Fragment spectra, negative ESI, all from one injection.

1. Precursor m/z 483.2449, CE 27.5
m/z = 423.2238 int = 1000 ann = C19H35O10- (loss of C2H4O2)
m/z = 59.0139 int = 576 ann = C2H3O2-
m/z = 71.0139 int = 484 ann = C3H3O2-
m/z = 101.0245 int = 410 ann = C4H5O3-
m/z = 291.1815 int = 357 ann = C14H27O6- (loss of C7H12O6)
m/z = 85.0295 int = 240 ann = C4H5O2-
m/z = 61.9883 int = 181
m/z = 131.0350 int = 167 ann = C5H7O4-
m/z = 89.0247 int = 165 ann = C3H5O3-
m/z = 113.0245 int = 165 ann = C5H5O3-
Result: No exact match. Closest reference: 2-octoxy-6-[[(2S,3R,4S,5R)-3,4,5-trihydroxyoxan-2-yl]oxymethyl]oxane-3,4,5-triol, CCCCCCCCOC1OC(COC2OCC(O)C(O)C2O)C(O)C(O)C1O ([M+HCOO]- 469.2291), shifted by +14.0157 (+CH2). Likely C20H38O10, observed as [M+HCOO]-. Probably one more CH2 (methylated form or homolog); the site is not known. The scaffold is a hypothesis.

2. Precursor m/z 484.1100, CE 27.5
m/z = 421.1142 int = 1000
m/z = 169.0144 int = 214 ann = C7H5O5-
m/z = 125.0246 int = 136 ann = C6H5O3-
m/z = 123.0089 int = 127
m/z = 151.0037 int = 125
m/z = 422.1176 int = 113
m/z = 61.9884 int = 102
m/z = 139.0039 int = 57
m/z = 96.9602 int = 51
m/z = 168.0070 int = 36
Result: Precursor ion composition C20H22NO13-; no structure assigned.

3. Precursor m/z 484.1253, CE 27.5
m/z = 176.0354 int = 1000 ann = C9H6NO3-
m/z = 338.0883 int = 927 ann = C15H16NO8- (loss of C9H6O2)
m/z = 61.9884 int = 656
m/z = 175.0276 int = 497 ann = C9H5NO3-•
m/z = 339.0916 int = 79
m/z = 146.0248 int = 60
m/z = 148.0408 int = 53 ann = C8H6NO2-
m/z = 119.0505 int = 48 ann = C8H7O-
m/z = 484.1239 int = 47 ann = C24H22NO10- (precursor)
m/z = 177.0388 int = 46
Result: The ion is best explained as C24H22NO10-.

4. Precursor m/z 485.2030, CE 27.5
m/z = 117.0559 int = 1000 ann = C5H9O3-
m/z = 441.2131 int = 859 ann = C22H33O9- (loss of CO2)
m/z = 279.1086 int = 634 ann = C11H19O8-
m/z = 485.2045 int = 516 ann = C23H33O11- (precursor)
m/z = 179.1079 int = 486 ann = C11H15O2-
m/z = 59.0139 int = 396 ann = C2H3O2-
m/z = 99.0453 int = 383 ann = C5H7O2-
m/z = 71.0138 int = 347 ann = C3H3O2-
m/z = 71.0503 int = 213 ann = C4H7O-
m/z = 223.0978 int = 165 ann = C12H15O4-
Result: C23H33O11-; most likely C23H34O11 as [M-H]-. No structure assigned.

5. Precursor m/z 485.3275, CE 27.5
m/z = 485.3274 int = 1000 ann = C30H45O5- (precursor)
m/z = 407.2973 int = 12 ann = C28H39O2- (loss of C2H6O3)
m/z = 471.3110 int = 11
m/z = 439.3217 int = 10 ann = C29H43O3- (loss of CH2O2)
Result: The ion is C30H45O5-. Class: Prenol lipids.

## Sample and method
Study organism: Syzygium hancei
MS platform: Q Exactive
Project: Reference metabolome of Syzygium hancei, several tissues, redundant spectra removed
